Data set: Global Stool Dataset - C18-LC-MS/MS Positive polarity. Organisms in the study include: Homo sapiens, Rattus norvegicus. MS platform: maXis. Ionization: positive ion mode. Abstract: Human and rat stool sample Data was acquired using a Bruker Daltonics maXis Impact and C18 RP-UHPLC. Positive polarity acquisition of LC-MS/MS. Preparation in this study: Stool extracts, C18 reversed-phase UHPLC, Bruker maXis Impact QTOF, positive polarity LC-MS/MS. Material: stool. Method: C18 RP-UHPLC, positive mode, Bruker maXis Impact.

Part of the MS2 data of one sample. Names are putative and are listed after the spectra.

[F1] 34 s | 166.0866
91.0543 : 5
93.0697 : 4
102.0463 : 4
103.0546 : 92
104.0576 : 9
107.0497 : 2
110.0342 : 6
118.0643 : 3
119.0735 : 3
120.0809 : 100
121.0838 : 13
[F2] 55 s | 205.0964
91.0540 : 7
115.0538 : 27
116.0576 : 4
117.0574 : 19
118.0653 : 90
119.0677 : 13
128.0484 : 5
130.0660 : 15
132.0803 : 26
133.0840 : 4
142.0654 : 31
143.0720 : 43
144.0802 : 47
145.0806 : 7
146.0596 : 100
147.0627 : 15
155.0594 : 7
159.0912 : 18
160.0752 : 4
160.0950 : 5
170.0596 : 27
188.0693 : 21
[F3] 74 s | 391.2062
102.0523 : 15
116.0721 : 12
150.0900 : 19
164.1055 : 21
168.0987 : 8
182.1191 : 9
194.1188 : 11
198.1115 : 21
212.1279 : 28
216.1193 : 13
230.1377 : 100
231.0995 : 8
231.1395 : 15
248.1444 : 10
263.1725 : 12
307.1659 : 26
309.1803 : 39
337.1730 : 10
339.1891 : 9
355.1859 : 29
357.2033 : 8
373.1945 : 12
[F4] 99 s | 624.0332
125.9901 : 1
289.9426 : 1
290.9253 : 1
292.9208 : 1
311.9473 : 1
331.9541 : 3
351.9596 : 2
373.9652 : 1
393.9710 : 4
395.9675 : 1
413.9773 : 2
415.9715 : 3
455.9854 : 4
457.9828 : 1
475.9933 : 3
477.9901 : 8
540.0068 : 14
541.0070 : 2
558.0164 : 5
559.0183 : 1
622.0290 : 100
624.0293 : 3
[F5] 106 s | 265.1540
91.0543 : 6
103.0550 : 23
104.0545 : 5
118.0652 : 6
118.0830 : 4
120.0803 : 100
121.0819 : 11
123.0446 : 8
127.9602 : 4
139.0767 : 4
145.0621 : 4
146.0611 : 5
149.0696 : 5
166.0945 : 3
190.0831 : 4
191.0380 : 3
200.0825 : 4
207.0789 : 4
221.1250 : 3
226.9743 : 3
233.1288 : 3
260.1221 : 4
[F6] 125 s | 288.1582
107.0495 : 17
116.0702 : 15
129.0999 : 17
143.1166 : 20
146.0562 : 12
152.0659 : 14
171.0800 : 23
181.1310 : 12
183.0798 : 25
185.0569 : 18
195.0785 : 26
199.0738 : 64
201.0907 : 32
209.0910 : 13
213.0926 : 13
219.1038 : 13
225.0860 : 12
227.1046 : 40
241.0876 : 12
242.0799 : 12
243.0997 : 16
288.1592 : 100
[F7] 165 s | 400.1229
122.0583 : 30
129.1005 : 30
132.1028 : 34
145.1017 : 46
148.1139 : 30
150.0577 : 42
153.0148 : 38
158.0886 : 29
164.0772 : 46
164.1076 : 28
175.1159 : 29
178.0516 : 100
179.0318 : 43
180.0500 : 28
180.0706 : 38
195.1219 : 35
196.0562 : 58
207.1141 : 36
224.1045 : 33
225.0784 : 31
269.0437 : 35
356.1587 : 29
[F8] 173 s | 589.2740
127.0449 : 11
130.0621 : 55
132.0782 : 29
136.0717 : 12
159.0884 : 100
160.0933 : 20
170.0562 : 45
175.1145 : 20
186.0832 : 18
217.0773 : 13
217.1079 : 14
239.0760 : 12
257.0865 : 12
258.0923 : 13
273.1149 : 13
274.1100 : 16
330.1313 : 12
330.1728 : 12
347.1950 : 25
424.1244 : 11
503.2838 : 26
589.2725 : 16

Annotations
F1 (166.0866): Phenylalanine, NC(Cc1ccccc1)C(=O)O; C9H11NO2, [M+H]+. No standard was run. Class: Carboxylic acids and derivatives.
Assigned peaks: 120.0809 C8H10N+ phenylalanine immonium; 103.0546 C8H7+ loss of CH5NO2; 91.0543 C7H7+ benzyl/tropylium
Chance of each structure for C9H11NO2 [M+H]+: Phenylalanine, NC(Cc1ccccc1)C(=O)O, p=0.92; other, p=0.08
F2 (205.0964): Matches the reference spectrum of Tryptophan. Formula C11H12N2O2, ion [M+H]+, structure NC(Cc1c[nH]c2ccccc12)C(=O)O. (Organoheterocyclic compounds / Indoles and derivatives).
Assigned peaks: 188.0693 C11H10NO2+ loss of NH3; 170.0596 C11H8NO+ loss of H2O + NH3; 159.0912 C10H11N2+ tryptophan immonium; 146.0596 C9H8NO+ loss of C2H5NO; 144.0802 C10H10N+ loss of CH3NO2; 143.0720 C10H9N+•; 142.0654 C10H8N+ loss of CH5NO2; 132.0803 C9H10N+ (piece *Cc1c[nH]c2ccccc12); 118.0653 C8H8N+ (piece *c1c[nH]c2ccccc12); 117.0574 C8H7N+•; 115.0538 C9H7+ loss of C2H6N2O2; 91.0540 C7H7+
F3 (391.2062): Likely formula C17H30N2O8 ([M+H]+, ion C17H31N2O8+).
Assigned peaks: 373.1945 C17H29N2O7+ loss of H2O; 355.1859 C17H27N2O6+ loss of 2 H2O; 337.1730 C17H25N2O5+ loss of 3 H2O; 309.1803 C16H25N2O4+ loss of CH6O4; 307.1659 C16H23N2O4+ loss of CH8O4; 231.0995 C14H15O3+; 230.1377 C11H20NO4+; 212.1279 C11H18NO3+; 198.1115 C10H16NO3+; 164.1055 C10H14NO+; 150.0900 C9H12NO+
Chance of each structure for C17H30N2O8 [M+H]+: CC(C)CC(NCC(=O)C(O)C(O)C(O)CO)C(=O)N1CCCC1C(=O)O (in silico), p=0.12; CCC(C)C(NCC(=O)C(O)C(O)C(O)CO)C(=O)N1CCCC1C(=O)O (in silico), p=0.04; other, p=0.84
F4 (624.0332): Unassigned.
F5 (265.1540): Likely formula C14H20N2O3 ([M+H]+, ion C14H21N2O3+). Class: Carboxylic acids and derivatives.
Assigned peaks: 149.0696 C8H9N2O+; 120.0803 C8H10N+; 118.0652 C8H8N+; 91.0543 C7H7+
F6 (288.1582): Likely formula C17H21NO3 ([M+H]+, ion C17H22NO3+).
Assigned peaks: 288.1592 precursor; 243.0997 C15H15O3+ loss of C2H7N; 227.1046 C15H15O2+ loss of C2H7NO; 219.1038 C16H13N+•; 201.0907 C13H13O2+ loss of C4H9NO; 199.0738 C13H11O2+ loss of C4H11NO; 195.0785 C14H11O+ loss of C3H11NO2; 183.0798 C13H11O+; 171.0800 C12H11O+; 116.0702 C5H10NO2+; 107.0495 C7H7O+
Chance of each structure for C17H21NO3 [M+H]+: Dihydromorphine, CN1CCC23c4c5ccc(O)c4OC2C(O)CCC3C1C5, p=0.35; Nordihydrocodeine, COc1ccc2c3c1OC1C(O)CCC4C(C2)NCCC341, p=0.29; COc1ccc2c3c1OC1CC(O)C=C(CCN(C)C2)C31, p=0.06; other, p=0.30
F7 (400.1229): No annotation.
F8 (589.2740): Unassigned.
